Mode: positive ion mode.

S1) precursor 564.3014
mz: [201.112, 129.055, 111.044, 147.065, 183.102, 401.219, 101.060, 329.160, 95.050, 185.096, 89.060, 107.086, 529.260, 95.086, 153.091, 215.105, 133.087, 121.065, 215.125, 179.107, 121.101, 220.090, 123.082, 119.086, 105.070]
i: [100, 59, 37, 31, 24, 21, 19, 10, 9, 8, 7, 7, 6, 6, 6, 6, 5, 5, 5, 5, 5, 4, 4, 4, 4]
assignment: ["C10H17O4+", "C6H9O3+", "C6H7O2+", "C6H11O4+", "C10H15O3+", null, "C5H9O2+", "C16H25O7+", "C6H7O+", "C13H13O+", "C4H9O2+", "C8H11+", null, "C7H11+", "C9H13O2+", null, "C6H13O3+", "C8H9O+", null, "C11H15O2+", "C9H13+", null, null, "C9H11+", "C8H9+"]
ID: Ion C26H46NO12+, likely [M+NH4]+ of C26H42O12; structure open. Class: Carboxylic acids and derivatives. (p = 0.96). Observed at 528 s.
Chance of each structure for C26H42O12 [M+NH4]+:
  18% O=C(O)CCCCC(=O)OCCCCOC(=O)CCCCC(=O)OCCCCOC(=O)CCCCC(=O)O (in silico)
  82% not listed

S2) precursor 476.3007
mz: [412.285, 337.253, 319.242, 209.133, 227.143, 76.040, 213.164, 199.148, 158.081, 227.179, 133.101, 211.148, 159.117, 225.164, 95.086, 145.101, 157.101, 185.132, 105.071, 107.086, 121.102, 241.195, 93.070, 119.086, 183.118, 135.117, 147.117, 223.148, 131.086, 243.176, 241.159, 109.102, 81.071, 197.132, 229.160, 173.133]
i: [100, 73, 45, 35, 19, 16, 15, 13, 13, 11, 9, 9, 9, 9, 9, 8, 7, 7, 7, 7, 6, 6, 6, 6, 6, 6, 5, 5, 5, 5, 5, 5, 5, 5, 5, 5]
assignment: ["C26H38NO3+", "C24H33O+", "C24H31+", "C16H17+", "C16H19O+", "C2H6NO2+", "C16H21+", "C15H19+", "C7H12NO3+", null, "C10H13+", "C16H19+", "C12H15+", "C17H21+", "C7H11+", "C11H13+", "C12H13+", "C14H17+", "C8H9+", "C8H11+", "C9H13+", "C18H25+", "C7H9+", "C9H11+", "C14H15+", "C10H15+", "C11H15+", "C17H19+", "C10H11+", null, "C17H21O+", "C8H13+", "C6H9+", "C15H17+", "C16H21O+", "C13H17+"]
ID: Ion formula C27H42NO6+; adduct and structure open. Class: Steroids and steroid derivatives. (p = 1.00). Observed at 529 s.

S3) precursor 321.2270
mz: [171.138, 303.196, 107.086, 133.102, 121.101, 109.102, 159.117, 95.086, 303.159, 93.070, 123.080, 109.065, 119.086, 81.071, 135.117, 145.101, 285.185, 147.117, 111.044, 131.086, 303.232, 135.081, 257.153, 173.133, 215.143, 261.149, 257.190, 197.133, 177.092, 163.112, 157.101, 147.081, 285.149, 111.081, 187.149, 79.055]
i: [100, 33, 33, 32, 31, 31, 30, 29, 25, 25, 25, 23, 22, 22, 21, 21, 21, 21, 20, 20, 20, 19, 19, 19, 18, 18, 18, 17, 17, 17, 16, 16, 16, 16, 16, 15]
assignment: ["C10H19O2+", null, "C8H11+", "C10H13+", "C9H13+", "C8H13+", "C12H15+", "C7H11+", null, "C7H9+", "C8H11O+", "C7H9O+", "C9H11+", "C6H9+", "C10H15+", "C11H13+", null, "C11H15+", "C6H7O2+", "C10H11+", null, "C9H11O+", null, "C13H17+", null, null, null, null, null, "C11H15O+", "C12H13+", "C10H11O+", null, "C7H11O+", "C14H19+", "C6H7+"]
ID: Ion C16H33O6+, likely [M+H]+ of C16H32O6; structure open. (p = 0.90). Observed at 527 s.
Chance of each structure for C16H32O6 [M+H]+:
  23% 2-[2-[2-(2-hydroxyethoxy)ethoxy]ethoxy]ethyl octanoate, CCCCCCCC(=O)OCCOCCOCCOCCO
  77% not listed

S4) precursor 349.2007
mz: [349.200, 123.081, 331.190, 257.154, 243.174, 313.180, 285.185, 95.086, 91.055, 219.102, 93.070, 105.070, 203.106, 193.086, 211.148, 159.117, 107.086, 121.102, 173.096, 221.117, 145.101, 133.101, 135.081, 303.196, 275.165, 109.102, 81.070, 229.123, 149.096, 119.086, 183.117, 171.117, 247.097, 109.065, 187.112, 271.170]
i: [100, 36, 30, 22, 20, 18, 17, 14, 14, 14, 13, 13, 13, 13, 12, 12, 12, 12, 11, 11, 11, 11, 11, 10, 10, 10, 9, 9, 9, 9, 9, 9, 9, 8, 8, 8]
assignment: ["precursor", "C8H11O+", "C20H27O4+", "C17H21O2+", "C17H23O+", "C20H25O3+", "C19H25O2+", "C7H11+", "C7H7+", "C13H15O3+", "C7H9+", "C8H9+", "C13H15O2+", "C11H13O3+", "C16H19+", "C12H15+", "C8H11+", "C9H13+", "C12H13O+", "C13H17O3+", "C11H13+", "C10H13+", "C9H11O+", "C19H27O3+", "C17H23O3+", "C8H13+", "C6H9+", "C15H17O2+", "C10H13O+", "C9H11+", "C14H15+", "C13H15+", "C14H15O4+", "C7H9O+", "C13H15O+", "C18H23O2+"]
ID: Ion formula C20H29O5+; adduct and structure open. (p = 1.00). Observed at 532 s.

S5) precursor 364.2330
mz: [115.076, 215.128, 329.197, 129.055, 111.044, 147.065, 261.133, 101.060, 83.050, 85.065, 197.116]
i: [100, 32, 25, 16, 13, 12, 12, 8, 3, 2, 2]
assignment: ["C6H11O2+", "C11H19O4+", "C17H29O6+", "C6H9O3+", "C6H7O2+", "C6H11O4+", "C12H21O6+", "C5H9O2+", null, null, null]
ID: Ion C17H34NO7+, likely [M+NH4]+ of C17H30O7; structure open. (p = 0.99). Observed at 537 s.

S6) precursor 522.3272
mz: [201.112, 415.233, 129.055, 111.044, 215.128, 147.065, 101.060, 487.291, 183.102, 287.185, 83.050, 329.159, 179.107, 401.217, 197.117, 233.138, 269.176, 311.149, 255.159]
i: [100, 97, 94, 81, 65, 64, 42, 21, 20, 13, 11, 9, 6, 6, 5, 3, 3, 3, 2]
assignment: ["C10H17O4+", null, "C6H9O3+", "C6H7O2+", "C11H19O4+", "C6H11O4+", "C5H9O2+", "C25H43O9+", "C10H15O3+", "C15H27O5+", "C5H7O+", null, "C11H15O2+", null, "C11H17O3+", null, null, null, null]
ID: Ion C25H48NO10+, likely [M+NH4]+ of C25H44O10; structure open. (p = 0.96). Observed at 535 s.

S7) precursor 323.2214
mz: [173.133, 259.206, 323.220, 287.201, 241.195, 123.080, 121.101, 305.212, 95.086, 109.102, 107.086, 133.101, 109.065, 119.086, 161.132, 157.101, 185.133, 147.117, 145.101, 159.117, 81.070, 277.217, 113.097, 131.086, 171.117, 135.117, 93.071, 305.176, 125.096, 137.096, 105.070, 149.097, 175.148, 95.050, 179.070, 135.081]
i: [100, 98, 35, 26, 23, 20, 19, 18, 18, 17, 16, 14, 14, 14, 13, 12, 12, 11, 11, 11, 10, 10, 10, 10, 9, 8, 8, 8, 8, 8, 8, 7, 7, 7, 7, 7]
assignment: ["C13H17+", "C18H27O+", "precursor", "C19H27O2+", "C18H25+", "C8H11O+", "C9H13+", "C19H29O3+", "C7H11+", "C8H13+", "C8H11+", "C10H13+", "C7H9O+", "C9H11+", "C12H17+", "C12H13+", null, "C11H15+", "C11H13+", "C12H15+", "C6H9+", "C18H29O2+", "C7H13O+", "C10H11+", "C13H15+", "C10H15+", "C7H9+", null, "C8H13O+", "C9H13O+", "C8H9+", "C10H13O+", "C13H19+", "C6H7O+", "C10H11O3+", "C9H11O+"]
ID: Ion C19H31O4+, likely [M+H]+ of C19H30O4; structure open. (p = 0.79). Observed at 543 s.

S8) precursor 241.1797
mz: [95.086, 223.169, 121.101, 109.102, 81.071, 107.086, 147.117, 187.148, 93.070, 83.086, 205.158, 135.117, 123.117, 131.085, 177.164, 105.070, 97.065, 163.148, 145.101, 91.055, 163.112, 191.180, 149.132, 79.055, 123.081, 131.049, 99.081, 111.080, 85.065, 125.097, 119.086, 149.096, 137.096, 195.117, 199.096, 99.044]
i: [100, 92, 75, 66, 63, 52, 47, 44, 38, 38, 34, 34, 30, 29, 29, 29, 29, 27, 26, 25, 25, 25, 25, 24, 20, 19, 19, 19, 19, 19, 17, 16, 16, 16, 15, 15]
assignment: ["C7H11+", "C14H23O2+", "C9H13+", "C8H13+", "C6H9+", "C8H11+", "C11H15+", "C14H19+", "C7H9+", "C6H11+", "C14H21O+", "C10H15+", "C9H15+", "C10H11+", "C13H21+", "C8H9+", "C6H9O+", "C12H19+", "C11H13+", "C7H7+", "C11H15O+", null, "C11H17+", "C6H7+", "C8H11O+", null, "C6H11O+", "C7H11O+", "C5H9O+", "C8H13O+", "C9H11+", null, "C9H13O+", null, null, "C5H7O2+"]
ID: Ion C14H25O3+, likely [M+H]+ of C14H24O3; structure open. (p = 0.92). Observed at 549 s.

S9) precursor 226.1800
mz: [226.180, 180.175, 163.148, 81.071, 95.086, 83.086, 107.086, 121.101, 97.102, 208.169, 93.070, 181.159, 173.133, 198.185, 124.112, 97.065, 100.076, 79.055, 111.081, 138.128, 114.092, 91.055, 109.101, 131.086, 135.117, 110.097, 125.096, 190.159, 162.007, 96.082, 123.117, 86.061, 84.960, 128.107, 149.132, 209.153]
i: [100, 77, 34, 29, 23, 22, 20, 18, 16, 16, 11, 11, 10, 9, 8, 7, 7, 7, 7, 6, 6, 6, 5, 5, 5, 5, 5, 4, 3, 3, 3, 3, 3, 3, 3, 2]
assignment: ["precursor", "C12H22N+", "C12H19+", "C6H9+", "C7H11+", "C6H11+", "C8H11+", "C9H13+", "C7H13+", "C13H22NO+", "C7H9+", "C12H21O+", "C13H17+", "C12H24NO+", "C8H14N+", "C6H9O+", "C5H10NO+", "C6H7+", "C7H11O+", "C9H16N+", "C6H12NO+", "C7H7+", "C8H13+", "C10H11+", "C10H15+", "C7H12N+", "C8H13O+", "C13H20N+", null, null, null, null, null, null, null, null]
ID: Ion formula C13H24NO2+; adduct and structure open. (p = 1.00). Observed at 547 s.

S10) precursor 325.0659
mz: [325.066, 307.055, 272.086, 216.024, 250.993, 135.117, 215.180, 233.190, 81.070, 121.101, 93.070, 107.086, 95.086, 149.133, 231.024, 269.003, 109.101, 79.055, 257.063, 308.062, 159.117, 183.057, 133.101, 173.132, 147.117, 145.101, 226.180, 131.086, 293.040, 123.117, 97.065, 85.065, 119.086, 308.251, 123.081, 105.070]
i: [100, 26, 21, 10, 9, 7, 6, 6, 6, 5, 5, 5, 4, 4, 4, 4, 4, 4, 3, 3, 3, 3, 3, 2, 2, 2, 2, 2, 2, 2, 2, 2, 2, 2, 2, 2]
assignment: ["precursor", "C16H16ClO2S+", "C16H16O2S+•", "C12H8O2S+•", "C12H8ClO2S+", "C10H15+", null, null, "C6H9+", "C9H13+", "C7H9+", "C8H11+", "C7H11+", null, "C10H12ClO2S+", "C12H10ClO3S+", "C8H13+", "C6H7+", "C15H13O2S+", null, "C12H15+", "C10H12ClO+", "C10H13+", "C13H17+", "C11H15+", "C11H13+", null, "C10H11+", "C15H14ClO2S+", "C9H15+", "C6H9O+", "C5H9O+", "C9H11+", null, "C8H11O+", "C8H9+"]
ID: Ion C16H18ClO3S+, likely [M+H]+ of C16H17ClO3S; structure open. (p = 0.90). Observed at 544 s.

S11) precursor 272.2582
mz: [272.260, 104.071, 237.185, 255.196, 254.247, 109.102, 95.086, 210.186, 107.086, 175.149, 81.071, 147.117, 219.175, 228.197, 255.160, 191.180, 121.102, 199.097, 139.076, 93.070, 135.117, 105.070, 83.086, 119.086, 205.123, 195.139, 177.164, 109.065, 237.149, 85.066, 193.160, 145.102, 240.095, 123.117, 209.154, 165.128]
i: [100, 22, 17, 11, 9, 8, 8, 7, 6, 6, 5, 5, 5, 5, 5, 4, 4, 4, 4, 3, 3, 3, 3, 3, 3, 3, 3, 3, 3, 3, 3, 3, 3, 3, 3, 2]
assignment: ["precursor", "C4H10NO2+", null, null, "C16H32NO+", "C8H13+", "C7H11+", "C13H24NO+", "C8H11+", null, "C6H9+", "C11H15+", null, null, null, "C14H23+", "C9H13+", null, null, "C7H9+", "C10H15+", "C8H9+", "C6H11+", "C9H11+", null, null, "C13H21+", "C7H9O+", null, "C5H9O+", null, null, null, "C9H15+", null, null]
ID: Ion formula C16H34NO2+; adduct and structure open. (p = 0.99). Observed at 547 s.

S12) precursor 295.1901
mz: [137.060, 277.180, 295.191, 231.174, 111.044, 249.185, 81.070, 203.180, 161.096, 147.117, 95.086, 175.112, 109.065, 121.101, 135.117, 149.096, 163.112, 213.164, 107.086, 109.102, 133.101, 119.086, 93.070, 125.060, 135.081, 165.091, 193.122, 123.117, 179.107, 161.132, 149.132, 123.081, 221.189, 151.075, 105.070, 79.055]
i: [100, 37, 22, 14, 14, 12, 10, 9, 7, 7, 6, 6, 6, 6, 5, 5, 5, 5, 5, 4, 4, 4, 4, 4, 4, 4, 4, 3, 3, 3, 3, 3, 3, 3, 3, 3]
assignment: ["C8H9O2+", "C17H25O3+", "precursor", "C16H23O+", "C6H7O2+", "C16H25O2+", "C6H9+", "C15H23+", "C11H13O+", "C11H15+", "C7H11+", "C12H15O+", "C7H9O+", "C9H13+", "C10H15+", "C10H13O+", "C11H15O+", "C16H21+", "C8H11+", "C8H13+", "C10H13+", "C9H11+", null, null, null, null, null, null, null, null, null, null, null, null, null, null]
ID: Ion C17H27O4+, likely [M+H]+ of C17H26O4; structure open. (p = 0.85). Observed at 534 s.

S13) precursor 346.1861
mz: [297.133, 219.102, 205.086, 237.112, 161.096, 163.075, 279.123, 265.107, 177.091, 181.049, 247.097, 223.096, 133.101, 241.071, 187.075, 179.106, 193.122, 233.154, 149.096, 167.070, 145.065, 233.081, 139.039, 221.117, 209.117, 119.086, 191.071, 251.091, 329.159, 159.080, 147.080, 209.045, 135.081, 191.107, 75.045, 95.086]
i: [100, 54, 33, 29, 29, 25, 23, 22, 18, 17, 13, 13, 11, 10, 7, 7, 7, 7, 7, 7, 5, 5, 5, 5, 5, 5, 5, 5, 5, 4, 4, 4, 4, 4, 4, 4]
assignment: ["C15H21O6+", "C13H15O3+", null, "C13H17O4+", "C11H13O+", "C10H11O2+", "C15H19O5+", "C14H17O5+", "C11H13O2+", "C9H9O4+", "C14H15O4+", null, "C10H13+", null, "C12H11O2+", "C11H15O2+", "C12H17O2+", "C15H21O2+", "C10H13O+", "C9H11O3+", "C10H9O+", "C13H13O4+", "C7H7O3+", "C13H17O3+", "C12H17O3+", "C9H11+", null, "C13H15O5+", "C16H25O7+", "C11H11O+", "C10H11O+", null, null, null, null, null]
ID: Ion C16H28NO7+, likely [M+NH4]+ of C16H24O7; structure open. (p = 0.99). Observed at 538 s.

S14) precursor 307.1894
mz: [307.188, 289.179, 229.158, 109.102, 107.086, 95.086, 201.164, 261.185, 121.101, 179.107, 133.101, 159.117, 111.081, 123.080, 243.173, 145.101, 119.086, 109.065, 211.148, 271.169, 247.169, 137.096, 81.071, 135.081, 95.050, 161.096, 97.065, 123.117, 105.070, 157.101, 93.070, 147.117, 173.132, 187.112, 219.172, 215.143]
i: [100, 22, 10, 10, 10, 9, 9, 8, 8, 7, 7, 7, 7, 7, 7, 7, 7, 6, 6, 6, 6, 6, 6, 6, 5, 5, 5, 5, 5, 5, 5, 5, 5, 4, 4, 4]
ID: No confident match or formula. Observed at 531 s.

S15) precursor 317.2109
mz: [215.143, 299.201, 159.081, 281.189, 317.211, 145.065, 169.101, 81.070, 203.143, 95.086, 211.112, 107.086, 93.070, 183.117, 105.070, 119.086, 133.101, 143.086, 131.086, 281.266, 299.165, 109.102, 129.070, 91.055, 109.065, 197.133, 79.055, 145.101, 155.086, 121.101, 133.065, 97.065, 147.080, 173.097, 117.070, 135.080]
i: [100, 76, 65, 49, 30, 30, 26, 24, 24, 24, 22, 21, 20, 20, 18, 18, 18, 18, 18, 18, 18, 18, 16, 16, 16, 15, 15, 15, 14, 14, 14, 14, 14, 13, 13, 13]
assignment: ["C15H19O+", "C20H27O2+", "C11H11O+", "C20H25O+", "precursor", "C10H9O+", "C13H13+", "C6H9+", "C14H19O+", "C7H11+", null, "C8H11+", "C7H9+", "C14H15+", "C8H9+", "C9H11+", "C10H13+", "C11H11+", "C10H11+", null, null, "C8H13+", "C10H9+", "C7H7+", "C7H9O+", "C15H17+", "C6H7+", "C11H13+", "C12H11+", "C9H13+", "C9H9O+", "C6H9O+", "C10H11O+", "C12H13O+", "C9H9+", "C9H11O+"]
ID: Ion formula C20H29O3+; adduct and structure open. (p = 1.00). Observed at 543 s.

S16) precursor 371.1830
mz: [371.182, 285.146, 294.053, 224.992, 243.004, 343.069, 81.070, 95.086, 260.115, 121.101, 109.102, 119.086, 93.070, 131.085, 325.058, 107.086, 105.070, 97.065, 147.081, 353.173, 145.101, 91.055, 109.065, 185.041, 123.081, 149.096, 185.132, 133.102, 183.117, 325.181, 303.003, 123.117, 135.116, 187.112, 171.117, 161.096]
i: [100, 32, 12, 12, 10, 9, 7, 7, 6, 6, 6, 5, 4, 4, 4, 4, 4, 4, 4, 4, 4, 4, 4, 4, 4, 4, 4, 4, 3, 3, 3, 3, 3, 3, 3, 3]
assignment: ["precursor", "C16H22NaO3+", null, null, null, null, "C6H9+", "C7H11+", null, "C9H13+", "C8H13+", "C9H11+", "C7H9+", "C10H11+", null, "C8H11+", "C8H9+", "C6H9O+", "C10H11O+", "C20H26NaO4+", "C11H13+", "C7H7+", "C7H9O+", "C6H10NaO5+", "C8H11O+", "C10H13O+", "C14H17+", "C10H13+", "C14H15+", null, null, "C9H15+", "C10H15+", "C13H15O+", "C13H15+", "C11H13O+"]
ID: Ion formula C20H28NaO5+; adduct and structure open. Another ion of the same compound would help confirm this. (p = 0.92). Observed at 540 s.

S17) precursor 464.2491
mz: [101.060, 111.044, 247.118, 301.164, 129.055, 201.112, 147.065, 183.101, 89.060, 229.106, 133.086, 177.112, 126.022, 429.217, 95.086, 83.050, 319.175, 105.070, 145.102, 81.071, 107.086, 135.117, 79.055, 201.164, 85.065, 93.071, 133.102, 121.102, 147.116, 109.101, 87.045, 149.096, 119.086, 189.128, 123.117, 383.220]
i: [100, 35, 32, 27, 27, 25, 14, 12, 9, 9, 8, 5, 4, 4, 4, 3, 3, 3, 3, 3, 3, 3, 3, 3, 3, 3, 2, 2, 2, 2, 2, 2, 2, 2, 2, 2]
assignment: ["C5H9O2+", "C6H7O2+", "C11H19O6+", "C15H25O6+", "C6H9O3+", "C10H17O4+", "C6H11O4+", "C10H15O3+", "C4H9O2+", null, "C6H13O3+", "C8H17O4+", null, null, null, null, null, null, null, null, null, null, null, null, null, null, null, null, null, null, null, null, null, null, null, null]
ID: Ion C21H38NO10+, likely [M+NH4]+ of C21H34O10; structure open. Class: Carboxylic acids and derivatives. (p = 0.95). Observed at 529 s.

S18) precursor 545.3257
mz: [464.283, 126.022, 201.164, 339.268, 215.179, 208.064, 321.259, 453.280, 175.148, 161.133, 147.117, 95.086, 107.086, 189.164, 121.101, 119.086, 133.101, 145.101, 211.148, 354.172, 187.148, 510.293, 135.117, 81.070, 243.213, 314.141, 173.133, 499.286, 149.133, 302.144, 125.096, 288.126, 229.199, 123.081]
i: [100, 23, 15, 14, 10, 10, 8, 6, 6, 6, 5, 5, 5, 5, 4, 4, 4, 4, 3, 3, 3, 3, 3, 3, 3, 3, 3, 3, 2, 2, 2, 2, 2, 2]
assignment: ["C26H42NO4S+", "C2H8NO3S+", "C15H21+", "C24H35O+", "C16H23+", "C7H14NO4S+", "C24H33+", "C24H41N2O4S+", "C13H19+", "C12H17+", "C11H15+", "C7H11+", "C8H11+", "C14H21+", "C9H13+", null, null, null, null, null, null, null, null, null, null, null, null, null, null, null, null, null, null, null]
ID: Ion C27H49N2O7S+, likely [M+NH4]+ of C27H45NO7S; structure open. Class: Steroids and steroid derivatives. (p = 0.95). Observed at 545 s.
Chance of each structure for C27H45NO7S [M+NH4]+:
  9% CC(CCC(=O)NCCS(=O)(=O)O)C1CCC2C3C(O)CC4CC(OC=O)CCC4(C)C3CCC12C (in silico)
  6% CC(CCC(=O)NCCS(=O)(=O)O)C1CCC2C3C(OC=O)CC4CC(O)CCC4(C)C3CCC12C (in silico)
  85% not listed

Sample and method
Source given for the study: environmental samples
MS platform: Q Exactive
Material: seawater dissolved organic matter
Depth (m): 11
Extract: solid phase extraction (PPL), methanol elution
Setting: nearshore
Method: C18 reverse phase, Q Exactive
Title: DOM samples from Aruba 2019
